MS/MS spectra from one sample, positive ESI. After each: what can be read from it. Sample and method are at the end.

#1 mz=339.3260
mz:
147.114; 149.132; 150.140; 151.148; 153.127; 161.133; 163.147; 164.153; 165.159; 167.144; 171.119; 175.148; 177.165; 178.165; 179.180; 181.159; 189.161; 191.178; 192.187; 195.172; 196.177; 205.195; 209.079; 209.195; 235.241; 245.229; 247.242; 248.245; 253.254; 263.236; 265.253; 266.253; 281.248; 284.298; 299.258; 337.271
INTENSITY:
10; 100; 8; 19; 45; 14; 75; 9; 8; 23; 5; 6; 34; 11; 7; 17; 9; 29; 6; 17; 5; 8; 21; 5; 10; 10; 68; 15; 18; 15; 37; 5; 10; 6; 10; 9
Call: Likely formula C22H42O2 ([M+H]+, ion C22H43O2+). Likely class: Fatty Acyls. Elutes at 5.1 min.
Peak formulas, by exact mass: 281.248 C18H33O2+ (C4H10 lost); 265.253 C18H33O+ (C4H10O lost); 253.254 C17H33O+ (C5H10O lost); 235.241 C17H31+ (C5H12O2 lost); 181.159 C12H21O+ (C10H22O lost); 179.180 C13H23+ (C9H20O2 lost); 175.148 C13H19+ (C9H24O2 lost); 167.144 C11H19O+ (C11H24O lost); 163.147 C12H19+ (C10H24O2 lost); 161.133 C12H17+ (C10H26O2 lost); 153.127 C10H17O+ (C12H26O lost); 151.148 C11H19+ (C11H24O2 lost); 149.132 C11H17+ (C11H26O2 lost)

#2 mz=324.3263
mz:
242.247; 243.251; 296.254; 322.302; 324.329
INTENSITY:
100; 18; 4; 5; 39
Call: Ion formula C21H42NO+; adduct and structure open. Elutes at 5.1 min.
Ranked candidates for C21H41NO [M+H]+: N-cyclohexyl-2-propan-2-yldodecanamide, CCCCCCCCCCC(C(=O)NC1CCCCC1)C(C)C, p=17%; none of these, p=83%
Peak formulas, by exact mass: 324.329 precursor; 242.247 C15H32NO+ (C6H10 lost)

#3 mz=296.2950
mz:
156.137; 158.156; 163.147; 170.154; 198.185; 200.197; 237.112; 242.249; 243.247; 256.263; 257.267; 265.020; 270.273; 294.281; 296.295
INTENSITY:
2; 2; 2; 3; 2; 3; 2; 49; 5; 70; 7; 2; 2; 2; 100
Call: Ion formula C19H38NO+; adduct and structure open. Elutes at 5.0 min.
Peak formulas, by exact mass: 296.295 precursor; 256.263 C16H34NO+ (C3H4 lost); 242.249 C15H32NO+ (C4H6 lost); 170.154 C10H20NO+ (C9H18 lost)

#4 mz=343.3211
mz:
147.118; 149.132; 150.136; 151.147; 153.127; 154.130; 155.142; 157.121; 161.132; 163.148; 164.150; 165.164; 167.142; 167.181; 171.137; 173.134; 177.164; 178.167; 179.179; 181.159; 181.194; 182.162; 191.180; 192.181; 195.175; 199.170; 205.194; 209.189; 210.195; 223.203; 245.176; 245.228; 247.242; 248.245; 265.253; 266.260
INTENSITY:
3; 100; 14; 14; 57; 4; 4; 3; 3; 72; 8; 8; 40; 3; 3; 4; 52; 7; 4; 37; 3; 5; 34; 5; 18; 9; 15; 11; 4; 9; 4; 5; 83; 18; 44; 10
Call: Likely formula C21H42O3 ([M+H]+, ion C21H43O3+). Likely class: Fatty Acyls. Elutes at 5.1 min.
Peak formulas, by exact mass: 265.253 C18H33O+ (C3H10O2 lost); 247.242 C18H31+ (C3H12O3 lost); 199.170 C12H23O2+ (C9H20O lost); 181.159 C12H21O+ (C9H22O2 lost); 179.179 C13H23+ (C8H20O3 lost); 177.164 C13H21+ (C8H22O3 lost); 165.164 C12H21+ (C9H22O3 lost); 163.148 C12H19+ (C9H24O3 lost); 155.142 C10H19O+ (C11H24O2 lost); 153.127 C10H17O+ (C11H26O2 lost); 149.132 C11H17+ (C10H26O3 lost)

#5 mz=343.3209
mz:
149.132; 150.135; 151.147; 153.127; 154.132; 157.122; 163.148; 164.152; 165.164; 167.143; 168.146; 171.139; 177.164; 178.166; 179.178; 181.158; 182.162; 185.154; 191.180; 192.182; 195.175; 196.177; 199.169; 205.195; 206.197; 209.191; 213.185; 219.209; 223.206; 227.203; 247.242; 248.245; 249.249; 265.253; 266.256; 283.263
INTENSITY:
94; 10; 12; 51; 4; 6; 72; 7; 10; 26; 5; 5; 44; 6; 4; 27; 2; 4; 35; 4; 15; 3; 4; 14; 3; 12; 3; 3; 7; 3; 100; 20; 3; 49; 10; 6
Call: Likely formula C21H42O3 ([M+H]+, ion C21H43O3+). Likely class: Fatty Acyls. Elutes at 5.0 min.
Peak formulas, by exact mass: 283.263 C18H35O2+ (C3H8O lost); 265.253 C18H33O+ (C3H10O2 lost); 247.242 C18H31+ (C3H12O3 lost); 181.158 C12H21O+ (C9H22O2 lost); 177.164 C13H21+ (C8H22O3 lost); 167.143 C11H19O+ (C10H24O2 lost); 165.164 C12H21+ (C9H22O3 lost); 163.148 C12H19+ (C9H24O3 lost); 157.122 C9H17O2+ (C12H26O lost); 153.127 C10H17O+ (C11H26O2 lost); 151.147 C11H19+ (C10H24O3 lost); 149.132 C11H17+ (C10H26O3 lost)

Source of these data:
Acquired on: maXis
Run details: material: synthetic acyl ester mixture with fatty acid C15:0; method: LC-MS/MS, maXis Q-ToF, positive mode; run type: standard
Study: Synthetic mixtures of acyl esters
Repository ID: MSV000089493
